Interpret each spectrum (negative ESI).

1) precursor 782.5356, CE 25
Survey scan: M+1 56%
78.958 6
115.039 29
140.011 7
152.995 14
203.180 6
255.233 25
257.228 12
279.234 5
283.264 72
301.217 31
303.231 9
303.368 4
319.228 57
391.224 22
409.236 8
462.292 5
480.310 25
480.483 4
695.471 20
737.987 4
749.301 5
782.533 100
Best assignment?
C43H77NO9P-; most likely C43H78NO9P as [M-H]-. No structure assigned. Retention time: 8.3 min.
Peak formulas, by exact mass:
115.039 C5H7O3-
140.011 C2H7NO4P-
152.995 C3H6O5P-
203.180 C15H23-
255.233 C16H31O2-
257.228 C19H29-
283.264 C18H35O2-
301.217 C20H29O2-
319.228 C20H31O3-
391.224 C19H36O6P-
409.236 C19H38O7P-
480.310 C23H47NO7P-
782.533 C43H77NO9P- precursor

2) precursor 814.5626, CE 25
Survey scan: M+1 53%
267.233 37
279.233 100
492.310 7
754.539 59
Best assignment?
Level 3: PC 17:1_18:2 | C43H80NO8P | [M+HCOO]-. Chain lengths come from the fragments; sn-positions and double-bond positions are open. Retention time: 8.3 min.
Peak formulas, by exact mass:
267.233 C17H31O2-
279.233 C18H31O2-
492.310 C24H47NO7P-
754.539 C42H77NO8P-

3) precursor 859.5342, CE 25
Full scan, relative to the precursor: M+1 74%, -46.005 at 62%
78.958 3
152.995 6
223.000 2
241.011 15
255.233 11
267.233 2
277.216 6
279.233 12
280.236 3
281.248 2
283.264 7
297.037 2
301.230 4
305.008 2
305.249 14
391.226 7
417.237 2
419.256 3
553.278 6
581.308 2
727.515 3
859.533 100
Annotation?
[M-H]- of PI 36:3, C45H81O13P (rule-based lipid annotation). Retention time: 8.4 min.
Peak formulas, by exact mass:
152.995 C3H6O5P-
223.000 C6H8O7P-
241.011 C6H10O8P-
255.233 C16H31O2-
267.233 C17H31O2-
277.216 C18H29O2-
279.233 C18H31O2-
281.248 C18H33O2-
283.264 C18H35O2-
305.249 C20H33O2-
391.226 C19H36O6P-
419.256 C21H40O6P-
553.278 C25H46O11P-
581.308 C27H50O11P-
859.533 C45H80O13P- precursor

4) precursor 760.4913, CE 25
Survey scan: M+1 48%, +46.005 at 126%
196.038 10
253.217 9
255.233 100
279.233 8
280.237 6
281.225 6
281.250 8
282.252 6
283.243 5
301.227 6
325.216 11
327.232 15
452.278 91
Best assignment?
[M+Na-2H]- of PE 36:4, C41H74NO8P. This ion alone may not settle the call. Retention time: 8.4 min.
Peak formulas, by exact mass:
253.217 C16H29O2-
255.233 C16H31O2-
279.233 C18H31O2-
283.243 C21H31-
325.216 C22H29O2-
327.232 C22H31O2-

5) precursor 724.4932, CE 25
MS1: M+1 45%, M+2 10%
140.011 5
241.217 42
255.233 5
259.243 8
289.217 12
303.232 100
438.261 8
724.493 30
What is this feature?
Fragments are those of a phosphatidylethanolamine. Mass fits PE 15:0_20:4, C40H72NO8P, as [M-H]-. Retention time: 8.4 min.
Peak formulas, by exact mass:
140.011 C2H7NO4P-
241.217 C15H29O2-
255.233 C16H31O2-
259.243 C19H31-
289.217 C19H29O2-
303.232 C20H31O2-
438.261 C20H41NO7P-
724.493 C40H71NO8P- precursor

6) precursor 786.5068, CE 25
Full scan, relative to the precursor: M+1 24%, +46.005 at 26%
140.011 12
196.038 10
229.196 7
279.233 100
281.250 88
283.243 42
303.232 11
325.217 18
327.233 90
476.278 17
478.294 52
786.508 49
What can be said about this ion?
Head-group and chain ions give phosphatidylethanolamine: PE 18:2_22:6, C45H74NO8P, [M-H]-. Retention time: 8.4 min.
Peak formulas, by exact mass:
140.011 C2H7NO4P-
196.038 C5H11NO5P-
229.196 C17H25-
279.233 C18H31O2-
283.243 C21H31-
303.232 C20H31O2-
325.217 C22H29O2-
327.233 C22H31O2-
476.278 C23H43NO7P-
478.294 C23H45NO7P-
786.508 C45H73NO8P- precursor

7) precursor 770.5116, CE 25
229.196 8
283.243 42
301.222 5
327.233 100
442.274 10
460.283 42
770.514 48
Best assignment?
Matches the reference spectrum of PE O-40:9: C45H74NO7P, ion [M-H]-. Retention time: 8.3 min.
Peak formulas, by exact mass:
229.196 C17H25-
283.243 C21H31-
327.233 C22H31O2-
442.274 C23H41NO5P-
460.283 C23H43NO6P-
770.514 C45H73NO7P- precursor

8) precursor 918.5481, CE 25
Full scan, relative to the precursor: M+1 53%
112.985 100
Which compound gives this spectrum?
Composition C48H82NNaO12P-; not identified further. This ion alone may not settle the call. Retention time: 8.4 min.
Peak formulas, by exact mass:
112.985 C2H2NaO4-

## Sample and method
Source: Mus musculus
Acquired on: Thermo Q Exactive Plus Orbitrap
Preparation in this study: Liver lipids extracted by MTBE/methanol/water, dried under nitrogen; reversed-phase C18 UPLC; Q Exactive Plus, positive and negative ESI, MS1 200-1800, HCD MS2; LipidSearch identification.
Treatment: 24 h fasting, no NAC
Material: liver
Genotype: wild type
Method: negative mode, reversed phase C18
This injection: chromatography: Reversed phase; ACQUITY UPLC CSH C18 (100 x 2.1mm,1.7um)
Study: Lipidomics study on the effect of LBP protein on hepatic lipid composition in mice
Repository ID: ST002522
